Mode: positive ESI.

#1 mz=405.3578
89.060 100
195.123 52 C8H19O5+
133.086 51
85.101 22 C6H13+
151.097 11 C6H15O4+
107.070 8 C4H11O3+
325.272 8
177.112 8
Identity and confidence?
Ion C23H49O5+, likely [M+H]+ of C23H48O5; structure open. Class: Organooxygen compounds. It comes off at 692 s.
Structure candidates for C23H48O5 [M+H]+, most likely first: 2-[2-[2-(2-pentadecoxyethoxy)ethoxy]ethoxy]ethanol, CCCCCCCCCCCCCCCOCCOCCOCCOCCO 0.30; CC(C)CCCC(C)CCCC(C)CCOCCOCCOCCOCCO 0.04; none of these 0.66

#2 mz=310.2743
310.275 100 C19H36NO2+ (precursor)
278.248 52 C18H32NO+ loss of CH4O
180.138 13 C11H18NO+
81.070 11 C6H9+
95.086 9 C7H11+
93.070 7 C7H9+
83.086 5 C6H11+
79.054 4 C6H7+
109.101 4 C8H13+
97.101 4 C7H13+
260.237 3 C18H30N+ loss of CH6O2
91.054 3 C7H7+
107.086 3 C8H11+
121.101 3 C9H13+
292.264 3 C19H34NO+ loss of H2O
293.272 3
176.143 3
162.127 3 C11H16N+
134.096 3 C9H12N+
148.112 3 C10H14N+
105.070 3 C8H9+
194.154 3 C12H20NO+
119.086 3 C9H11+
166.123 2 C10H16NO+
250.253 2 C17H32N+ loss of C2H4O2
110.097 2 C7H12N+
133.101 2
96.081 2 C6H10N+
Identity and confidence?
The ion is C19H36NO2+. It comes off at 695 s.

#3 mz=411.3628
95.086 100 C7H11+
109.101 93 C8H13+
411.365 62 C29H47O+ (precursor)
203.180 51 C15H23+
121.101 50 C9H13+
189.164 48 C14H21+
161.133 47 C12H17+
175.148 46 C13H19+
133.101 44
81.070 43 C6H9+
177.164 42 C13H21+
107.086 41 C8H11+
135.117 39 C10H15+
119.086 37 C9H11+
123.117 37 C9H15+
191.180 36 C14H23+
163.148 34 C12H19+
149.133 33 C11H17+
393.356 31
147.117 31 C11H15+
217.196 30 C16H25+
257.227 25
105.070 23 C8H9+
215.180 23 C16H23+
229.196 22
201.164 22 C15H21+
93.070 20 C7H9+
83.086 17 C6H11+
243.210 16
187.148 16 C14H19+
193.159 16 C13H21O+
205.195 16 C15H25+
173.132 16 C13H17+
97.101 15
159.117 14 C12H15+
137.132 13 C10H17+
What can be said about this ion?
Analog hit: Beta-Boswellic acid | CC1CCC2(C)CCC3(C)C(=CCC4C5(C)CCC(O)C(C)(C(=O)O)C5CCC43C)C2C1C | [M+H-H2O]+ | delta -27.9949 | -CO. 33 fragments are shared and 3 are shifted. Ion formula C29H47O+. Treat the relationship as a lead only. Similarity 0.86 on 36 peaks. It comes off at 699 s.

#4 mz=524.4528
85.101 100 C6H13+
117.091 40 C6H13O2+
257.248 20 C16H33O2+
89.060 13
199.206 11 C13H27O+
99.117 11 C7H15+
141.164 11 C10H21+
175.133 7 C9H19O3+
83.086 7 C6H11+
133.086 6
507.427 5 C28H59O7+ loss of NH3
97.101 5 C7H13+
101.096 4 C6H13O+
What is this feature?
Ion C28H62NO7+, likely [M+NH4]+ of C28H58O7; structure open. Class: Organooxygen compounds. It comes off at 703 s.
Structure candidates for C28H58O7 [M+NH4]+, most likely first: CCCCCCCCCCOCC(C)OCC(C)OCC(C)OCC(C)OCC(C)OCC(C)O (in silico) 0.22; none of these 0.78

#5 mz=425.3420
83.086 100 C6H11+
425.340 45 C29H45O2+ (precursor)
95.086 29 C7H11+
81.070 25 C6H9+
407.330 17 C29H43O+ loss of H2O
97.101 15 C7H13+
109.101 12 C8H13+
123.117 10 C9H15+
117.091 7 C6H13O2+
111.081 7 C7H11O+
191.107 7 C12H15O2+
107.085 7 C8H11+
173.097 6 C12H13O+
121.101 6 C9H13+
119.085 5 C9H11+
135.117 5 C10H15+
85.076 5
149.132 5 C11H17+
177.163 5 C13H21+
175.112 5 C12H15O+
269.190 5 C19H25O+
157.101 4 C12H13+
139.148 4 C10H19+
287.201 4 C19H27O2+
145.101 4 C11H13+
159.117 4 C12H15+
93.070 4 C7H9+
Annotation?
The ion is C29H45O2+. Class: Steroids and steroid derivatives. It comes off at 703 s.

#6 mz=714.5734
117.091 100 C6H13O2+
113.133 38 C8H17+
97.101 24 C7H13+
101.096 21 C6H13O+
171.174 20 C11H23O+
229.216 19 C14H29O2+
83.086 14 C6H11+
175.133 14 C9H19O3+
111.117 13 C8H15+
115.076 12 C6H11O2+
233.175 9 C12H25O4+
287.258 9 C17H35O3+
103.076 8 C5H11O2+
99.081 7 C6H11O+
447.347 7
159.138 6 C9H19O2+
81.070 5 C6H9+
119.107 5 C6H15O2+
153.164 5 C11H21+
95.086 4 C7H11+
85.102 4 C6H13+
Annotation?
Ion C37H80NO11+, likely [M+NH4]+ of C37H76O11; structure open. Class: Organooxygen compounds. It comes off at 705 s.

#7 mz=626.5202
85.101 100 C6H13+
89.060 91
103.076 48 C5H11O2+
270.242 47 C16H32NO2+
301.274 34 C18H37O3+
133.086 30
118.123 29
83.086 29 C6H11+
243.233 27 C15H31O2+
117.091 27 C6H13O2+
115.087 24
109.101 22 C8H13+
81.070 21 C6H9+
95.086 20 C7H11+
87.081 17 C5H11O+
111.117 17 C8H15+
97.101 16 C7H13+
99.117 15 C7H15+
546.404 12
366.321 12
283.262 12
213.222 12 C14H29O+
87.044 11 C4H7O2+
135.117 11 C10H15+
97.065 11 C6H9O+
133.102 11
175.133 10 C9H19O3+
185.190 10 C12H25O+
277.216 10 C18H29O2+
107.086 10 C8H11+
93.070 9 C7H9+
104.070 9
85.076 9
269.247 9 C17H33O2+
257.248 9 C16H33O2+
121.101 8 C9H13+
Identity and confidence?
The ion is C33H72NO9+. Class: Organooxygen compounds. It comes off at 707 s.

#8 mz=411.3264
191.107 100 C12H15O2+
173.096 67 C12H13O+
411.325 41 C28H43O2+ (precursor)
393.315 33 C28H41O+ loss of H2O
175.112 26 C12H15O+
215.143 10 C15H19O+
213.128 10 C15H17O+
83.086 9 C6H11+
81.070 7 C6H9+
193.159 7 C13H21O+
111.081 6 C7H11O+
109.101 6 C8H13+
123.117 5 C9H15+
95.086 5 C7H11+
107.086 4 C8H11+
323.237 4 C23H31O+ loss of C5H12O
187.112 4 C13H15O+
What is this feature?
The ion is C28H43O2+. Class: Steroids and steroid derivatives. It comes off at 708 s.

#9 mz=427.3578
225.222 100 C15H29O+
427.359 82 C29H47O2+ (precursor)
83.086 37 C6H11+
97.101 37 C7H13+
111.117 32 C8H15+
95.086 24 C7H11+
109.101 22 C8H13+
219.139 21 C14H19O2+
81.070 21 C6H9+
409.347 17 C29H45O+ loss of H2O
85.101 16 C6H13+
197.190 16 C13H25O+
123.117 15 C9H15+
165.092 12
133.101 11
121.101 11 C9H13+
137.133 11 C10H17+
159.117 10 C12H15+
125.133 10 C9H17+
85.065 9 C5H9O+
107.086 8 C8H11+
157.101 8 C12H13+
119.085 7 C9H11+
383.331 7 C27H43O+ loss of C2H4O
135.117 7 C10H15+
145.101 7 C11H13+
211.149 7 C16H19+
201.127 7 C14H17O+
131.086 7 C10H11+
171.118 7 C13H15+
213.164 6 C16H21+
199.149 6 C15H19+
143.086 6 C11H11+
105.070 6 C8H9+
149.133 6 C11H17+
161.096 6 C11H13O+
Best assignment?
The ion is C29H47O2+. It comes off at 712 s.

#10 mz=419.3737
85.101 100 C6H13+
89.060 34
117.091 27 C6H13O2+
97.101 15 C7H13+
133.086 14
153.055 14
99.117 13 C7H15+
111.117 11 C8H15+
95.086 9 C7H11+
285.279 9 C18H37O2+
81.070 9 C6H9+
109.102 9 C8H13+
133.101 9
151.076 8
93.070 8 C7H9+
83.086 8 C6H11+
195.123 8 C8H19O5+
169.194 7 C12H25+
159.117 7 C12H15+
134.071 6
123.117 6 C9H15+
111.080 6 C7H11O+
79.055 6 C6H7+
127.149 6 C9H19+
121.101 6 C9H13+
113.132 6 C8H17+
149.023 6
145.101 5 C11H13+
392.856 5
107.086 5 C8H11+
213.163 5
135.117 4 C10H15+
149.133 4 C11H17+
148.089 4
131.086 4 C10H11+
119.086 4 C9H11+
Identity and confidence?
Ion C24H51O5+, likely [M+H]+ of C24H50O5; structure open. Class: Organooxygen compounds. It comes off at 713 s.
Structure candidates for C24H50O5 [M+H]+, most likely first: CCCCCCCCCCCCOCC(C)OCC(C)OCC(C)OCC(C)O 0.51; 2-[2-[2-(2-dodecoxypropoxy)propoxy]propoxy]propan-1-ol, CCCCCCCCCCCCOC(C)COC(C)COC(C)COC(C)CO 0.10; none of these 0.39

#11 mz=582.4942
85.101 100 C6H13+
117.091 38 C6H13O2+
255.232 31 C16H31O2+
283.264 28 C18H35O2+
257.248 15 C16H33O2+
83.086 14 C6H11+
99.117 13 C7H15+
89.060 12
95.086 12 C7H11+
141.164 11 C10H21+
90.055 11
81.070 10 C6H9+
175.133 9 C9H19O3+
199.206 9 C13H27O+
311.295 8 C20H39O2+
227.201 8 C14H27O2+
103.076 8 C5H11O2+
564.535 8
97.101 8 C7H13+
101.096 7 C6H13O+
109.101 7 C8H13+
111.117 6 C8H15+
447.348 6
121.101 5 C9H13+
115.076 5 C6H11O2+
112.087 4
282.280 4 C18H36NO+
147.117 4 C11H15+
79.055 4 C6H7+
119.086 4 C9H11+
233.174 4 C12H25O4+
What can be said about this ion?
Ion C31H68NO8+, likely [M+NH4]+ of C31H64O8; structure open. Class: Organooxygen compounds. It comes off at 715 s.
Structure candidates for C31H64O8 [M+NH4]+, most likely first: CCCCCCCCCCOCC(C)OCC(C)OCC(C)OCC(C)OCC(C)OCC(C)OCC(C)O (in silico) 0.12; none of these 0.88

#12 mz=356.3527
90.091 100 C4H12NO+
284.295 71 C18H38NO+ loss of C4H8O
356.353 42 C22H46NO2+ (precursor)
95.086 7 C7H11+
88.076 5 C4H10NO+
85.101 5 C6H13+
81.070 5 C6H9+
97.101 4 C7H13+
109.101 4 C8H13+
Annotation?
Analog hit: a known compound | CCCCCCCCCCCCCCCCC(=O)OCC(C)(C)N | [M+H]+ | delta +14.0157 | +CH2. (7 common, 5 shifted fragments) So [M+H]+ of C22H45NO2. Most simply one more CH2 (methylated form or homolog), position undetermined. The formula is firmer than the structure. It comes off at 718 s.

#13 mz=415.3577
397.347 100 C28H45O+ loss of H2O
379.337 44 C28H43+ loss of 2 H2O
119.086 40 C9H11+
171.117 27 C13H15+
95.086 26 C7H11+
111.081 26 C7H11O+
109.101 24 C8H13+
147.117 19 C11H15+
137.096 16 C9H13O+
133.101 16
415.360 16 C28H47O2+ (precursor)
289.253 16 C20H33O+
81.070 15 C6H9+
135.117 13 C10H15+
282.280 12
123.117 12 C9H15+
121.101 11 C9H13+
97.065 11 C6H9O+
145.101 11 C11H13+
163.112 10 C11H15O+
107.086 10 C8H11+
83.086 9 C6H11+
151.076 9 C9H11O2+
161.133 8 C12H17+
273.258 8 C20H33+
159.117 8 C12H15+
93.070 7 C7H9+
89.060 7
149.133 7 C11H17+
105.070 7 C8H9+
291.269 6 C20H35O+
173.133 6 C13H17+
97.101 6 C7H13+
225.164 6 C17H21+
267.212 6
91.054 6 C7H7+
Best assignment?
Ion C28H47O2+, likely [M+H]+ of C28H46O2; structure open. Class: Steroids and steroid derivatives. It comes off at 719 s.

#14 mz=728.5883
117.091 100 C6H13O2+
113.133 29 C8H17+
97.101 22 C7H13+
101.096 20 C6H13O+
229.217 20 C14H29O2+
111.117 16 C8H15+
175.133 16 C9H19O3+
104.107 14
83.086 13 C6H11+
171.175 12 C11H23O+
115.076 12 C6H11O2+
233.175 12 C12H25O4+
99.081 8 C6H11O+
81.070 8 C6H9+
159.138 7 C9H19O2+
85.101 6 C6H13+
109.101 6 C8H13+
89.060 5
95.086 5 C7H11+
447.348 5
251.187 5 C12H27O5+
153.163 4 C11H21+
121.101 4 C9H13+
287.258 4 C17H35O3+
132.102 4
Annotation?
Ion C38H82NO11+, likely [M+NH4]+ of C38H78O11; structure open. Class: Organooxygen compounds. It comes off at 721 s.
Structure candidates for C38H78O11 [M+NH4]+, most likely first: CCCCCCCCOC(C)COC(C)COC(C)COC(C)COC(C)COC(C)COC(C)COC(C)COC(C)COC(C)CO 0.15; CCCCCCCCOCC(C)OCC(C)OCC(C)OCC(C)OCC(C)OCC(C)OCC(C)OCC(C)OCC(C)OCC(C)O (in silico) 0.12; none of these 0.73

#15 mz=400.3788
106.086 100 C4H12NO2+
88.076 49 C4H10NO+
400.379 46 C24H50NO3+ (precursor)
311.295 25 C20H39O2+ loss of C4H11NO
339.327 15 C22H43O2+ loss of C2H7NO
199.073 12
117.055 11 C5H9O3+
338.342 10 C22H44NO+ loss of C2H6O2
382.368 8 C24H48NO2+ loss of H2O
200.077 6
300.166 5
83.086 5 C6H11+
101.096 4 C6H13O+
Which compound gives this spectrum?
Ion C24H50NO3+, likely [M+H]+ of C24H49NO3; structure open. Class: Fatty Acyls. It comes off at 724 s.
Structure candidates for C24H49NO3 [M+H]+, most likely first: N,N-bis(2-hydroxyethyl)icosanamide, CCCCCCCCCCCCCCCCCCCC(=O)N(CCO)CCO 0.50; N,N-bis(2-hydroxyethyl)-3,7,11,15-tetramethylhexadecanamide, CC(C)CCCC(C)CCCC(C)CCCC(C)CC(=O)N(CCO)CCO 0.03; none of these 0.47

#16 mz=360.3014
134.071 100 C7H8N3+
91.054 37 C7H7+
268.300 21
119.086 8 C9H11+
120.056 6 C6H6N3+
97.101 5 C7H13+
83.086 5 C6H11+
Which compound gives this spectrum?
Ion C22H38N3O+; neutral C22H37N3O, RDBE 6; structure open. It comes off at 725 s.

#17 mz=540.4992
264.269 100 C18H34N+
252.269 23 C17H34N+
301.060 11
282.279 8 C18H36NO+
504.477 8 C33H62NO2+ loss of 2 H2O
303.058 6
522.523 5
492.478 5 C32H62NO2+ loss of CH4O2
95.086 4 C7H11+
Identity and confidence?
The ion is C33H66NO4+. It comes off at 726 s.

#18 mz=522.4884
264.269 100 C18H34N+
252.269 22 C17H34N+
282.280 9 C18H36NO+
504.478 7 C33H62NO2+ loss of H2O
82.065 5 C5H8N+
Best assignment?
Head-group and chain ions give ceramide: Cer 18:1;O2/15:1, C33H63NO3, [M+H]+. Double-bond positions are not determined. It comes off at 728 s.

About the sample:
Source given for the study: environmental samples
Mass spectrometer: Q Exactive
Sample: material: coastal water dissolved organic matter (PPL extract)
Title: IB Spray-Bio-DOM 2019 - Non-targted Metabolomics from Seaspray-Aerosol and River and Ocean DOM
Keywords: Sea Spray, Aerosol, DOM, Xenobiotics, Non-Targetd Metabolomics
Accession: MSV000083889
